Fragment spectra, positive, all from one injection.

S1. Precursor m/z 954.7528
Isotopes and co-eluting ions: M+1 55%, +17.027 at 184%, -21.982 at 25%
79.0548 118 C6H7+
81.0703 194 C6H9+
91.0545 198 C7H7+
93.0701 116 C7H9+
95.0856 216 C7H11+
102.1280 110
105.0703 109 C8H9+
109.1010 121 C8H13+
117.0700 105 C9H9+
119.0860 115 C9H11+
131.0852 155 C10H11+
133.1011 123 C10H13+
145.1009 111 C11H13+
184.0731 122 C9H12O4+•
299.2561 132
301.2316 115
609.4868 999 C40H65O4+
695.5026 156 C47H67O4+
-> Composition C62H100NO6+; not identified further. Estimated probability 1.00. Retention time: 15.3 min. CE 25.

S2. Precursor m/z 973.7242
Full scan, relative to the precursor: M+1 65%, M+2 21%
79.0548 12 C6H7+
81.0704 21 C6H9+
88.1124 14
91.0545 18 C7H7+
93.0703 14 C7H9+
95.0860 17 C7H11+
102.1279 13
119.0856 14 C9H11+
133.1013 9 C10H13+
337.2728 20
351.2283 21
623.5049 20
645.4846 90 C41H66NaO4+
647.5032 27
669.4848 102 C43H66NaO4+
671.5005 12 C43H68NaO4+
693.4851 71 C45H66NaO4+
973.7238 999 precursor
-> Ion C63H98NaO6+, likely [M+Na]+ of C63H98O6; structure open. Estimated probability 0.94. Retention time: 15.4 min. CE 25.

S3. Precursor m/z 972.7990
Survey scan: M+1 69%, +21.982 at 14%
81.0700 597 C6H9+
91.0543 381 C7H7+
93.0699 273 C7H9+
95.0854 579 C7H11+
105.0704 208 C8H9+
119.0849 378 C9H11+
121.1010 259 C9H13+
131.0852 276 C10H11+
133.1010 269 C10H13+
145.1007 219 C11H13+
147.1166 223 C11H15+
203.1766 300
301.2285 821
337.2724 289
489.6697 235
649.5174 298 C43H69O4+
650.5179 640 C42H68NO4+
651.5245 999 C42H69NO4+•
-> Composition C63H106NO6+; not identified further. Estimated probability 1.00. Retention time: 15.6 min. CE 25.

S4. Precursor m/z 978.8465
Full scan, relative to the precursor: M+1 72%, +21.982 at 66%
102.1279 999 C6H16N+
-> Composition C63H112NO6+; not identified further. Estimated probability 0.92. Retention time: 15.6 min. CE 25.

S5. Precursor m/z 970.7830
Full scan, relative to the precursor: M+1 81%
79.0547 211 C6H7+
81.0703 381 C6H9+
91.0545 317 C7H7+
93.0702 267 C7H9+
95.0858 376 C7H11+
105.0701 237 C8H9+
109.1013 204 C8H13+
119.0855 286 C9H11+
121.1011 234 C9H13+
131.0854 256 C10H11+
133.1010 239 C10H13+
203.1790 309 C15H23+
337.2729 272 C21H37O3+
623.5026 359 C41H67O4+
624.5060 281
625.5104 313 C40H67NO4+•
649.5181 999 C43H69O4+
673.5184 230 C45H69O4+
-> Composition C63H104NO6+; not identified further. Likely class: Glycerolipids. Estimated probability 1.00. Retention time: 15.6 min. CE 25.

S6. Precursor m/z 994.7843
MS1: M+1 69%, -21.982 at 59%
79.0547 109 C6H7+
81.0703 167 C6H9+
91.0545 170 C7H7+
93.0702 147 C7H9+
95.0858 171 C7H11+
105.0700 99 C8H9+
107.0856 94 C8H11+
109.1013 92 C8H13+
117.0699 90 C9H9+
119.0855 119 C9H11+
121.1012 122 C9H13+
131.0854 130 C10H11+
133.1010 91 C10H13+
135.1165 90 C10H15+
145.1009 102 C11H13+
339.2887 123 C21H39O3+
649.5179 999 C43H69O4+
695.5020 134 C47H67O4+
-> Level 3: TG 62:13 | C65H100O6 | [M+NH4]+. Sum composition; the individual chains are not resolved. Retention time: 15.6 min. CE 25.

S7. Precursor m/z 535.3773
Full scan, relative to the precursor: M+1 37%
81.0705 72 C6H9+
95.0860 93 C7H11+
107.0856 43 C8H11+
109.1013 62 C8H13+
121.1009 42 C9H13+
133.1014 42 C10H13+
135.1168 48 C10H15+
147.1167 48 C11H15+
149.1323 64 C11H17+
159.1167 40 C12H15+
161.1322 55 C12H17+
175.1476 44 C13H19+
181.0857 36
197.0805 999 C10H13O4+
203.1782 41
237.1118 44 C13H17O4+
301.2313 51
535.3776 338 precursor
-> Tentative composition C35H51O4+. Estimated probability 0.59. Retention time: 15.6 min. CE 25.

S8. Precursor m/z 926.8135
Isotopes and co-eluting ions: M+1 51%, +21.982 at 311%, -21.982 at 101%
81.0702 115 C6H9+
88.1125 192 C5H14N+
95.0859 130 C7H11+
102.1279 999 C6H16N+
109.1011 80 C8H13+
121.1011 65 C9H13+
135.1164 66 C10H15+
293.2097 77 C16H30NaO3+
339.2890 73
577.5157 86 C35H70NaO4+
579.5325 61 C35H72NaO4+
599.4994 94 C37H68NaO4+
601.5191 90
603.5330 91 C37H72NaO4+
605.5511 117
627.5322 220 C39H72NaO4+
629.5597 151
653.5497 102 C41H74NaO4+
-> Composition C57H109NNaO6+; not identified further. Another ion of the same compound would help confirm this. Estimated probability 0.98. Retention time: 15.6 min. CE 25.

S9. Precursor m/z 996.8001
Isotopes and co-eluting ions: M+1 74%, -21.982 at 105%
79.0547 182 C6H7+
81.0703 375 C6H9+
91.0545 246 C7H7+
93.0702 228 C7H9+
95.0858 354 C7H11+
105.0701 211 C8H9+
107.0857 162 C8H11+
109.1013 188 C8H13+
119.0855 244 C9H11+
121.1012 194 C9H13+
131.0854 207 C10H11+
133.1010 212 C10H13+
145.1009 140 C11H13+
337.2720 145
647.5025 383 C43H67O4+
649.5187 314 C43H69O4+
651.5339 999 C43H71O4+
699.5338 304 C47H71O4+
-> Tentative composition C65H106NO6+. Retention time: 15.7 min. CE 25.

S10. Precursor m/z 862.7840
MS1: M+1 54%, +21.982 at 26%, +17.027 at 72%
81.0702 27
88.1124 999
95.0857 21
109.1012 22
196.0961 57
575.5022 135 C37H67O4+
603.5342 60 C39H71O4+
-> Composition C54H104NO6+; not identified further. Estimated probability 0.98. Retention time: 15.8 min. CE 25.

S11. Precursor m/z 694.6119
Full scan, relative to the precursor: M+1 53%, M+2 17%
81.0703 187 C6H9+
95.0858 318 C7H11+
109.1013 268 C8H13+
123.1168 268 C9H15+
135.0801 351 C9H11O+
135.1166 215 C10H15+
137.1322 203 C10H17+
149.1322 337 C11H17+
151.0751 214 C9H11O2+
153.0906 999 C9H13O2+
163.1477 241 C12H19+
187.1116 189 C13H15O+
191.1062 336 C12H15O2+
191.1790 351 C14H23+
205.1220 373 C13H17O2+
219.1374 434 C14H19O2+
265.2519 267 C18H33O+
457.3673 425 C30H49O3+
-> Ion C46H80NO3+, likely [M+NH4]+ of C46H76O3; structure open. Estimated probability 0.93. Retention time: 15.8 min. CE 25.
Candidates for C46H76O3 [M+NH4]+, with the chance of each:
- 11% CCCCCCCCCCCCCCCCCC(=O)Oc1cc2c(c(C)c1C)OC(C)(CCC=C(C)CCC=C(C)CCC=C(C)C)CC2 (in silico)
- 89% something else

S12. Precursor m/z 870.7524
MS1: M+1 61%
81.0703 221 C6H9+
83.0859 74 C6H11+
93.0702 52 C7H9+
95.0858 184 C7H11+
107.0856 49 C8H11+
109.1013 111 C8H13+
121.1011 100 C9H13+
123.1167 103 C9H15+
135.1167 88 C10H15+
261.2210 62 C18H29O+
263.2357 86
337.2722 55
571.4706 236 C37H63O4+
573.4861 999 C37H65O4+
575.5020 299 C37H67O4+
597.4866 254 C39H65O4+
599.5022 383 C39H67O4+
601.5177 245 C39H69O4+
-> Lipid: TG 52:5 (C55H96O6, [M+NH4]+). Retention time: 15.9 min. CE 25.

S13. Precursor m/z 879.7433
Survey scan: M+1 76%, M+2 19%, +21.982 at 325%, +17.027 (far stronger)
81.0703 138 C6H9+
83.0859 47 C6H11+
95.0858 144 C7H11+
109.1013 88 C8H13+
121.1011 60 C9H13+
123.1167 58 C9H15+
135.1165 55 C10H15+
149.1321 48 C11H17+
261.2205 70
263.2362 52
337.2726 101
525.4650 111
543.4761 126 C36H63O3+
580.5364 47
597.4869 111 C39H65O4+
599.5020 504 C39H67O4+
861.7302 69
879.7407 999 precursor
-> Ion C57H99O6+, likely [M+H]+ of C57H98O6; structure open. Estimated probability 0.97. Retention time: 15.9 min. CE 25.

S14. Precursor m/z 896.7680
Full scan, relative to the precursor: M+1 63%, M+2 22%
81.0703 165 C6H9+
83.0859 43 C6H11+
93.0701 45 C7H9+
95.0858 143 C7H11+
109.1012 90 C8H13+
121.1010 55 C9H13+
123.1166 63 C9H15+
135.1165 46 C10H15+
137.1320 36
149.1320 34
245.2256 41
263.2358 88
264.2402 37
598.4917 43
599.5025 452 C39H67O4+
600.5056 999
602.5222 53
880.7378 36
-> triacylglycerol; TG 54:6; C57H98O6; [M+NH4]+. Only the total of carbons and double bonds is known. Retention time: 15.9 min. CE 25.

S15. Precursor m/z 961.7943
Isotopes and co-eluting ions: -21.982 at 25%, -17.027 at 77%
81.0703 281 C6H9+
88.1124 111 C5H14N+
91.0543 145 C7H7+
93.0702 115 C7H9+
95.0861 310 C7H11+
102.1278 999 C6H16N+
107.0857 108 C8H11+
109.1014 156 C8H13+
117.0697 92 C9H9+
119.0855 147 C9H11+
121.1010 149 C9H13+
133.1008 98 C10H13+
161.1315 113
301.2155 203 C20H29O2+
614.5231 222
638.5261 98
664.5345 303
901.7122 134
-> Composition C61H105N2O6+; not identified further. Another ion of the same compound would help confirm this. Estimated probability 0.98. Retention time: 16.0 min. CE 25.

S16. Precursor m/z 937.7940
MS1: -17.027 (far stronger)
81.0699 999 C6H9+
83.0859 678 C6H11+
88.1125 565 C5H14N+
91.0544 623 C7H7+
93.0699 665 C7H9+
95.0855 978 C7H11+
96.0886 408
102.1280 752 C6H16N+
109.1015 394 C8H13+
119.0860 417 C9H11+
121.1006 759 C9H13+
133.1008 431 C10H13+
135.1171 652 C10H15+
301.2083 863
575.4973 984
576.5065 748
615.5299 426 C35H71N2O6+
640.5305 700 C41H70NO4+
-> Composition C59H105N2O6+; not identified further. Another ion of the same compound would help confirm this. Estimated probability 0.98. Retention time: 16.0 min. CE 25.

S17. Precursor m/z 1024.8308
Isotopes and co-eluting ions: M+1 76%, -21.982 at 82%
79.0546 410 C6H7+
81.0703 846 C6H9+
91.0545 611 C7H7+
93.0701 544 C7H9+
95.0858 658 C7H11+
105.0701 448 C8H9+
109.1013 397 C8H13+
117.0698 368 C9H9+
119.0854 510 C9H11+
121.1010 490 C9H13+
131.0853 457 C10H11+
133.1009 473 C10H13+
145.1009 440 C11H13+
184.0727 598 C9H12O4+•
651.5333 999 C43H71O4+
675.5327 750
677.5478 420
727.5638 511
-> The ion is best explained as C67H110NO6+. Retention time: 16.0 min. CE 25.

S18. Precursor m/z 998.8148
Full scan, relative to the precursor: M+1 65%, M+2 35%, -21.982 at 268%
79.0546 193 C6H7+
81.0703 354 C6H9+
91.0545 284 C7H7+
93.0702 258 C7H9+
95.0858 370 C7H11+
105.0700 222 C8H9+
107.0856 188 C8H11+
109.1013 186 C8H13+
119.0855 261 C9H11+
121.1010 276 C9H13+
131.0853 237 C10H11+
133.1009 224 C10H13+
135.1166 199 C10H15+
339.2887 182 C21H39O3+
649.5181 390 C43H69O4+
651.5340 537 C43H71O4+
653.5487 999 C43H73O4+
699.5332 295 C47H71O4+
-> Tentative composition C65H108NO6+. Retention time: 16.1 min. CE 25.

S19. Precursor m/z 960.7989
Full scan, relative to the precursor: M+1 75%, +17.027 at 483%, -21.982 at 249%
79.0547 131 C6H7+
81.0703 326 C6H9+
83.0859 122 C6H11+
91.0546 116 C7H7+
93.0701 174 C7H9+
95.0858 392 C7H11+
97.1013 119 C7H13+
102.1279 346
109.1012 202 C8H13+
119.0857 133 C9H11+
121.1010 179 C9H13+
131.0851 122 C10H11+
133.1008 136 C10H13+
135.1164 140 C10H15+
613.5172 116
615.5333 999 C40H71O4+
647.5038 218 C43H67O4+
663.5339 258 C44H71O4+
-> Composition C62H106NO6+; not identified further. Estimated probability 0.99. Retention time: 16.1 min. CE 25.

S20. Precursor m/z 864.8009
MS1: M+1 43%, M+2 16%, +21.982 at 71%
88.1124 999
262.2522 23
264.2680 41 C18H34N+
577.5175 65 C37H69O4+
-> Composition C54H106NO6+; not identified further. Estimated probability 0.98. Retention time: 16.2 min. CE 25.

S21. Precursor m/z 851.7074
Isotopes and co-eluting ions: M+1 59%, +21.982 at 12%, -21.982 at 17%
81.0703 13 C6H9+
95.0859 15 C7H11+
212.9159 12
547.4704 15 C33H64NaO4+
549.4864 39
551.4905 8
552.5028 11
569.4533 30 C35H62NaO4+
571.4683 49 C35H64NaO4+
573.4850 24 C35H66NaO4+
575.5027 27
577.5099 9
578.5153 15
595.4684 41 C37H64NaO4+
597.4848 38 C37H66NaO4+
601.5170 16 C37H70NaO4+
623.5008 29 C39H68NaO4+
851.7077 999 precursor
-> Ion C53H96NaO6+, likely [M+Na]+ of C53H96O6; structure open. Estimated probability 0.92. Retention time: 16.2 min. CE 25.

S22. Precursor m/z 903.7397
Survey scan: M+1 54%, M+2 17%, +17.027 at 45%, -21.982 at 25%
81.0703 17 C6H9+
95.0859 16 C7H11+
109.1013 10 C8H13+
121.1011 6 C9H13+
123.1168 7 C9H15+
135.1163 7 C10H15+
225.9228 12
263.2358 7 C16H32NaO+
599.5015 33 C37H68NaO4+
601.5176 71
602.5157 11
603.5225 16
604.5280 25
605.5321 16 C42H69O2+
606.5345 9
621.4841 65 C39H66NaO4+
623.5001 115 C39H68NaO4+
903.7382 999 precursor
-> Ion C57H100NaO6+, likely [M+Na]+ of C57H100O6; structure open. Estimated probability 0.92. Retention time: 16.2 min. CE 25.

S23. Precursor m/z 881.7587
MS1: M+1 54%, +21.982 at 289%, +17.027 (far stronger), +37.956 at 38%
81.0703 142 C6H9+
83.0859 77 C6H11+
95.0858 159 C7H11+
97.1014 65 C7H13+
109.1013 102 C8H13+
121.1011 88 C9H13+
123.1168 56 C9H15+
135.1166 83 C10H15+
149.1322 58 C11H17+
261.2208 85 C18H29O+
339.2888 137 C21H39O3+
525.4656 132 C36H61O2+
543.4768 139 C36H63O3+
599.5021 570 C39H67O4+
601.5182 148 C39H69O4+
603.5344 53 C39H71O4+
863.7477 73 C57H99O5+ (loss of H2O)
881.7566 999 precursor
-> Ion C57H101O6+, likely [M+H]+ of C57H100O6; structure open. Estimated probability 0.94. Retention time: 16.3 min. CE 25.

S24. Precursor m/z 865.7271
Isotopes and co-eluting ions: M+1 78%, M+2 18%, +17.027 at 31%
81.0704 12 C6H9+
83.0861 9 C6H11+
95.0858 16 C7H11+
109.1013 8 C8H13+
123.1169 7 C9H15+
561.4857 18 C34H66NaO4+
563.5021 35
565.5092 8
566.5184 9
575.5009 17 C35H68NaO4+
583.4682 29 C36H64NaO4+
585.4841 45 C36H66NaO4+
587.5029 17
597.4854 30 C37H66NaO4+
601.5131 14
609.4855 31 C38H66NaO4+
623.4995 28 C39H68NaO4+
865.7233 999 precursor
-> Ion C54H98NaO6+, likely [M+Na]+ of C54H98O6; structure open. Likely class: Glycerolipids. Estimated probability 0.95. Retention time: 16.4 min. CE 25.

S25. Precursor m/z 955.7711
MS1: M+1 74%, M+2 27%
75.1002 11
81.0704 10 C6H9+
93.0706 6 C7H9+
95.0859 12 C7H11+
109.1011 8 C8H13+
121.1011 7 C9H13+
238.9299 12
597.4843 6 C37H66NaO4+
601.5180 18
603.5320 11 C37H72NaO4+
623.5000 36 C39H68NaO4+
625.5138 17
651.5336 31
653.5479 16 C41H74NaO4+
673.5154 87 C43H70NaO4+
675.5317 37 C43H72NaO4+
699.5367 9 C45H72NaO4+
955.7694 999 precursor
-> Ion C61H104NaO6+, likely [M+Na]+ of C61H104O6; structure open. Estimated probability 0.90. Retention time: 16.4 min. CE 25.

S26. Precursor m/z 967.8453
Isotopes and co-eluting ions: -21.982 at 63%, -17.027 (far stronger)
81.0701 48 C6H9+
83.0856 47 C6H11+
87.0918 71 C4H11N2+
88.1124 999 C5H14N+
89.1157 68
95.0856 59 C7H11+
97.1018 62 C7H13+
113.1075 110 C6H13N2+
121.1020 51 C9H13+
231.2945 56
285.8888 46
624.5060 61
671.4979 77 C40H67N2O6+
685.5184 66 C41H69N2O6+
-> Composition C61H111N2O6+; not identified further. Another ion of the same compound would help confirm this. Estimated probability 0.91. Retention time: 16.5 min. CE 25.

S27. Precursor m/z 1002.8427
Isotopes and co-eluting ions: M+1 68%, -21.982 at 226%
79.0547 379 C6H7+
81.0703 951 C6H9+
91.0546 408 C7H7+
93.0702 523 C7H9+
95.0858 999 C7H11+
107.0857 405 C8H11+
109.1013 569 C8H13+
119.0855 420 C9H11+
121.1012 607 C9H13+
131.0855 442 C10H11+
135.1166 410 C10H15+
601.5187 550 C39H69O4+
627.5328 692
653.5478 608
655.5621 394
679.5650 672 C45H75O4+
703.5642 774 C47H75O4+
705.5807 893 C47H77O4+
-> Composition C65H112NO6+; not identified further. Estimated probability 0.99. Retention time: 16.5 min. CE 25.

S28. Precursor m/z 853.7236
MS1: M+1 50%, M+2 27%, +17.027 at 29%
81.0703 11 C6H9+
83.0860 8 C6H11+
94.8553 35
95.0858 15 C7H11+
549.4865 48
551.4991 12
552.5016 15
553.5021 8
571.4681 67 C35H64NaO4+
575.5017 37 C35H68NaO4+
577.5172 27 C35H70NaO4+
579.5254 12
580.5316 19
597.4845 58 C37H66NaO4+
599.4995 31 C37H68NaO4+
603.5332 13
625.5168 20 C39H70NaO4+
853.7227 999 precursor
-> Ion C53H98NaO6+, likely [M+Na]+ of C53H98O6; structure open. Estimated probability 0.96. Retention time: 16.5 min. CE 25.

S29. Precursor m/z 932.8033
85.1016 21
102.1279 999 C6H16N+
587.5392 21
649.5185 28
932.7894 52
-> Composition C61H106NO5+; not identified further. Another ion of the same compound would help confirm this. Estimated probability 0.90. Retention time: 16.5 min. CE 25.

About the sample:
Organism or sample type: Mus musculus
Acquired on: Thermo Q Exactive Plus Orbitrap
Genotype: wild type
Treatment: 24 h fasting then N-acetylcysteine
Method: positive mode, reversed phase C18
Time: 3 h NAC
Material: liver
Sample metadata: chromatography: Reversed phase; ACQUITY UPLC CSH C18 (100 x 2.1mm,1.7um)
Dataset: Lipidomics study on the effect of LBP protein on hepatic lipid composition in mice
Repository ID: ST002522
